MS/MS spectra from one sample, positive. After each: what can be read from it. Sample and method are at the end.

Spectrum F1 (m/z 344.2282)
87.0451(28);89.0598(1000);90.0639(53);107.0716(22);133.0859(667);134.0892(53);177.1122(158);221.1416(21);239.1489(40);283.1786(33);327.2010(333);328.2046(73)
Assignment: [M+NH4]+ of C14H30O8: heptaethylene glycol, OCCOCCOCCOCCOCCOCCOCCO. Likely class: Organooxygen compounds. tR 2.4 min.
Ranked candidates for C14H30O8 [M+NH4]+: heptaethylene glycol, OCCOCCOCCOCCOCCOCCOCCO 96%; something else 4%
Fragment ions: 89.0598 = C4H9O2+ from *CCOCCO; 133.0859 = C6H13O3+ from *CCOCCOCCO; 177.1122 = C8H17O4+ from *CCOCCOCCOCCO; 327.2010 = C14H31O8+ (NH3 lost)

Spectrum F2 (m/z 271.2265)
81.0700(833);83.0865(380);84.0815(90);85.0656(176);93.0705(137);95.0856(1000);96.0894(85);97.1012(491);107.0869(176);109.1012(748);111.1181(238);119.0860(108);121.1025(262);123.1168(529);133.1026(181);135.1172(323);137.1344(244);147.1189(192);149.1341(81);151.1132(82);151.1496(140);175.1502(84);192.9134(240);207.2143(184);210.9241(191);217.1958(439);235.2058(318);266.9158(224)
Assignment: Likely formula C16H30O3 ([M+H]+, ion C16H31O3+). tR 2.4 min.
Fragment ions: 81.0700 = C6H9+; 83.0865 = C6H11+; 85.0656 = C5H9O+; 93.0705 = C7H9+; 95.0856 = C7H11+; 97.1012 = C7H13+; 109.1012 = C8H13+; 119.0860 = C9H11+; 217.1958 = C16H25+ (3 H2O lost); 235.2058 = C16H27O+ (2 H2O lost)

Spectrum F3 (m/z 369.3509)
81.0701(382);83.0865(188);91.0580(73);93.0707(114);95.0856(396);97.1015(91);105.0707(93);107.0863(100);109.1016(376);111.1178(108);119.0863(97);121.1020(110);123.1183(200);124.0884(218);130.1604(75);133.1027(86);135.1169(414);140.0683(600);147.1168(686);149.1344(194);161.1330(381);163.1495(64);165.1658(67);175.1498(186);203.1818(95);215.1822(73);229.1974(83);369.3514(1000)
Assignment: Ion formula C27H45+; adduct and structure open. Likely class: Steroids and steroid derivatives. tR 2.4 min.
Fragment ions: 81.0701 = C6H9+; 83.0865 = C6H11+; 93.0707 = C7H9+; 95.0856 = C7H11+; 97.1015 = C7H13+; 105.0707 = C8H9+; 107.0863 = C8H11+; 109.1016 = C8H13+; 111.1178 = C8H15+; 119.0863 = C9H11+; 147.1168 = C11H15+; 161.1330 = C12H17+; 369.3514 = C27H45+ (precursor)

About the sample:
Listed for the study as a whole: Homo sapiens, Propionibacterium acnes
Mass spectrometer: Q Exactive
Preparation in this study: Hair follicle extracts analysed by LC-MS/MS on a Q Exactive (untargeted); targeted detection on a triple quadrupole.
Title: hair follicles propimycin detection
